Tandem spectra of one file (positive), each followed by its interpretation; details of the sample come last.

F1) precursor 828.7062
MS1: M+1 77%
81.0703 → 337 [C6H9+],
95.0858 → 326 [C7H11+],
109.1013 → 227 [C8H13+],
121.1012 → 215 [C9H13+],
123.1168 → 177 [C9H15+],
337.2729 → 303 [C21H37O3+],
531.4400 → 999 [C34H59O4+],
533.4559 → 431 [C34H61O4+],
597.4876 → 239 [C39H65O4+],
599.5025 → 768 [C39H67O4+]
What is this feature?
triacylglycerol; TG 49:5; C52H90O6; [M+NH4]+. RT 15.1 min. CE 25.

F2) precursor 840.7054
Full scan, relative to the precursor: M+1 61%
81.0703 → 356 [C6H9+],
95.0859 → 319 [C7H11+],
109.1013 → 186 [C8H13+],
121.1012 → 240 [C9H13+],
123.1168 → 169 [C9H15+],
519.4407 → 280 [C33H59O4+],
543.4401 → 563 [C35H59O4+],
569.4555 → 325 [C37H61O4+],
573.4865 → 999 [C37H65O4+],
599.5033 → 483 [C39H67O4+]
Annotation?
Lipid: TG 50:6 (C53H90O6, [M+NH4]+). RT 15.1 min. CE 25.

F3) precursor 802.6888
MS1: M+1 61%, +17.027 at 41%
81.0703 → 383 [C6H9+],
95.0858 → 354 [C7H11+],
184.0730 → 987 [C9H12O4+•],
265.2725 → 288,
505.4245 → 839 [C32H57O4+],
531.4397 → 518 [C34H59O4+],
543.4391 → 307,
561.4864 → 999 [C36H65O4+],
573.4861 → 990 [C37H65O4+],
601.5187 → 442 [C39H69O4+]
Which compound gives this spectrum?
Level 4: C50H92NO6+. RT 15.1 min. CE 25.

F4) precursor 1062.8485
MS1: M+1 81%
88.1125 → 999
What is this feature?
Unknown. RT 15.1 min. CE 25.

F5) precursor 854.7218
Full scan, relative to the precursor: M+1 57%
81.0703 → 355 [C6H9+],
95.0858 → 279 [C7H11+],
109.1013 → 179 [C8H13+],
123.1168 → 192 [C9H15+],
337.2728 → 209 [C21H37O3+],
557.4552 → 999 [C36H61O4+],
559.4712 → 179 [C36H63O4+],
571.4708 → 339 [C37H63O4+],
585.4871 → 425 [C38H65O4+],
599.5026 → 568 [C39H67O4+]
Identity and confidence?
Level 3: TG 51:6 | C54H92O6 | [M+NH4]+. RT 15.2 min. CE 25.

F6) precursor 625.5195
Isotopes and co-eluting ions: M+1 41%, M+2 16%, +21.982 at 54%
79.0547 → 109 [C6H7+],
81.0703 → 289 [C6H9+],
93.0702 → 193 [C7H9+],
95.0858 → 270 [C7H11+],
107.0857 → 136 [C8H11+],
109.1013 → 129 [C8H13+],
121.1012 → 140 [C9H13+],
135.1165 → 87 [C10H15+],
163.1477 → 104 [C12H19+],
625.5183 → 999 [C41H69O4+ (precursor)]
Annotation?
The ion is C41H69O4+. Likely class: Glycerolipids. RT 15.2 min. CE 25.

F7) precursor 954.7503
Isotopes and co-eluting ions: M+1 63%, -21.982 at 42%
79.0547 → 224 [C6H7+],
81.0703 → 413 [C6H9+],
91.0546 → 261 [C7H7+],
93.0702 → 363 [C7H9+],
95.0858 → 368 [C7H11+],
107.0856 → 218 [C8H11+],
119.0856 → 217 [C9H11+],
609.4869 → 999 [C40H65O4+],
647.5026 → 877 [C43H67O4+],
657.4864 → 242 [C44H65O4+]
Annotation?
triacylglycerol; TG 59:12; C62H96O6; [M+NH4]+. RT 15.2 min. CE 25.

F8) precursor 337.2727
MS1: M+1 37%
81.0703 → 195 [C6H9+],
83.0860 → 83 [C6H11+],
93.0701 → 78 [C7H9+],
95.0859 → 195 [C7H11+],
97.1014 → 59 [C7H13+],
109.1012 → 103 [C8H13+],
121.1011 → 63 [C9H13+],
123.1167 → 58 [C9H15+],
133.1006 → 46 [C10H13+],
337.2728 → 999 [C21H37O3+ (precursor)]
What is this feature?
The ion is C21H37O3+. Possibly formed in the source. RT 15.2 min. CE 25.

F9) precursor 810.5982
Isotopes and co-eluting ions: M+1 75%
86.0968 → 41 [C5H12N+],
184.0730 → 999 [C5H15NO4P+],
810.5944 → 51 [C46H85NO8P+ (precursor)]
What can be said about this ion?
Lipid: PC 38:4 (C46H84NO8P, [M+H]+). RT 15.2 min. CE 25.

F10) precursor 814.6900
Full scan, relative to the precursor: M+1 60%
81.0703 → 151 [C6H9+],
93.0702 → 98 [C7H9+],
95.0858 → 163 [C7H11+],
109.1013 → 101 [C8H13+],
121.1012 → 103 [C9H13+],
184.0729 → 236,
313.2728 → 120,
517.4240 → 306 [C33H57O4+],
541.4238 → 400 [C35H57O4+],
575.5021 → 999 [C37H67O4+]
Which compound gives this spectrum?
triacylglycerol; TG 48:5; C51H88O6; [M+NH4]+. Sum composition; the individual chains are not resolved. RT 15.2 min. CE 25.

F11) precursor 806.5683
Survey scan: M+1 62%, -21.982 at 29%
86.0968 → 55 [C5H12N+],
184.0729 → 999 [C5H15NO4P+]
What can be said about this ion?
Lipid PC 38:6 (C46H80NO8P, [M+H]+); chains and positions are not fixed. RT 15.2 min. CE 25.

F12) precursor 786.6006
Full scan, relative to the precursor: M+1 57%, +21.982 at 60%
184.0729 → 999 [C5H15NO4P+],
786.5985 → 54 [C44H85NO8P+ (precursor)]
What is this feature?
The ion is C44H85NO8P+. RT 15.2 min. CE 25.

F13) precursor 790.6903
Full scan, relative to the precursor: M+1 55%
81.0703 → 200 [C6H9+],
95.0858 → 240 [C7H11+],
491.4087 → 463 [C31H55O4+],
493.4239 → 999 [C31H57O4+],
519.4395 → 655 [C33H59O4+],
545.4544 → 165,
547.4704 → 186,
573.4862 → 552 [C37H65O4+],
575.5027 → 204 [C37H67O4+],
601.5186 → 345 [C39H69O4+ (C10H23NO2 lost)]
What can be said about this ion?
Level 3: TG 46:3 | C49H88O6 | [M+NH4]+. RT 15.2 min. CE 25.

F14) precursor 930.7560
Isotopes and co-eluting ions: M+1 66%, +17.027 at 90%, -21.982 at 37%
81.0703 → 925 [C6H9+],
93.0702 → 559 [C7H9+],
95.0858 → 913 [C7H11+],
109.1014 → 480 [C8H13+],
119.0855 → 458 [C9H11+],
121.1011 → 532 [C9H13+],
337.2728 → 494 [C21H37O3+],
585.4865 → 999 [C38H65O4+],
597.4878 → 685 [C39H65O4+],
633.4830 → 509
Annotation?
The ion is C60H100NO6+. Likely class: Glycerolipids. RT 15.2 min. CE 25.

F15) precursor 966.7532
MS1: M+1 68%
79.0547 → 444 [C6H7+],
81.0703 → 559 [C6H9+],
91.0545 → 695 [C7H7+],
93.0702 → 464 [C7H9+],
95.0858 → 509 [C7H11+],
105.0700 → 430 [C8H9+],
117.0698 → 422 [C9H9+],
131.0853 → 489 [C10H11+],
621.4860 → 744 [C41H65O4+],
623.5022 → 999 [C41H67O4+]
Which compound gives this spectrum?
Ion C63H100NO6+, likely [M+NH4]+ of C63H96O6; structure open. Likely class: Glycerolipids. RT 15.2 min. CE 25.

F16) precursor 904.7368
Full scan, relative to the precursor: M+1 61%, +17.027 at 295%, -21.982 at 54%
81.0703 → 511 [C6H9+],
93.0703 → 278 [C7H9+],
95.0858 → 504 [C7H11+],
109.1013 → 286 [C8H13+],
121.1012 → 304 [C9H13+],
135.1166 → 254 [C10H15+],
337.2727 → 238,
559.4711 → 999 [C36H63O4+],
599.5026 → 574 [C39H67O4+],
607.4678 → 348
Which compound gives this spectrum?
Ion formula probably C58H98NO6+. RT 15.2 min. CE 25.

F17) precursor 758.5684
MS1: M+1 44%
184.0729 → 999 [C5H15NO4P+],
758.5662 → 47 [C42H81NO8P+ (precursor)]
Annotation?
Lipid PC 34:2 (C42H80NO8P, [M+H]+); chains and positions are not fixed. RT 15.2 min. CE 25.

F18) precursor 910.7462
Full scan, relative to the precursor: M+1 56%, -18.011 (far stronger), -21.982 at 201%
81.0703 → 169 [C6H9+],
83.0860 → 72 [C6H11+],
88.1124 → 462 [C5H14N+],
95.0858 → 180 [C7H11+],
109.1012 → 103 [C8H13+],
123.1168 → 87 [C9H15+],
263.2364 → 86 [C18H31O+],
575.5021 → 999,
599.5021 → 921,
601.5175 → 170
Which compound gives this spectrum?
The ion is C55H101NNaO7+. This ion alone may not settle the call. RT 15.2 min. CE 25.

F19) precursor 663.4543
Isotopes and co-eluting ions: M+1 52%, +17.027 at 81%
342.3083 → 42,
439.2022 → 197 [C26H32O4P+],
495.2649 → 999 [C30H40O4P+ (C12H24 lost)],
551.3273 → 689 [C34H48O4P+ (C8H16 lost)],
607.3902 → 372 [C38H56O4P+ (C4H8 lost)],
663.4512 → 96 [C42H64O4P+ (precursor)]
Identity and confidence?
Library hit: Tris(2,4-di-tert-butylphenyl)phosphate; C42H63O4P; [M+H]+; CC(C)(C)c1ccc(OP(=O)(Oc2ccc(C(C)(C)C)cc2C(C)(C)C)Oc2ccc(C(C)(C)C)cc2C(C)(C)C)c(C(C)(C)C)c1. Class: Organic acids and derivatives > Organic phosphoric acids and derivatives. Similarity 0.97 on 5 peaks. RT 15.2 min. CE 25.

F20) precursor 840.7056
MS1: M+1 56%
81.0703 → 170 [C6H9+],
95.0858 → 201 [C7H11+],
109.1013 → 125 [C8H13+],
121.1011 → 118 [C9H13+],
231.1736 → 91,
543.4399 → 268 [C35H59O4+],
567.4391 → 328 [C37H59O4+],
573.4860 → 138,
575.5021 → 999 [C37H67O4+],
601.5172 → 135
What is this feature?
Level 3: TG 50:6 | C53H90O6 | [M+NH4]+. RT 15.2 min. CE 25.

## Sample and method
Organism or sample type: Mus musculus
Mass spectrometer: Thermo Q Exactive Plus Orbitrap
Method: positive mode, reversed phase C18
Treatment: 24 h fasting, no NAC
Material: liver
Genotype: wild type
Sample: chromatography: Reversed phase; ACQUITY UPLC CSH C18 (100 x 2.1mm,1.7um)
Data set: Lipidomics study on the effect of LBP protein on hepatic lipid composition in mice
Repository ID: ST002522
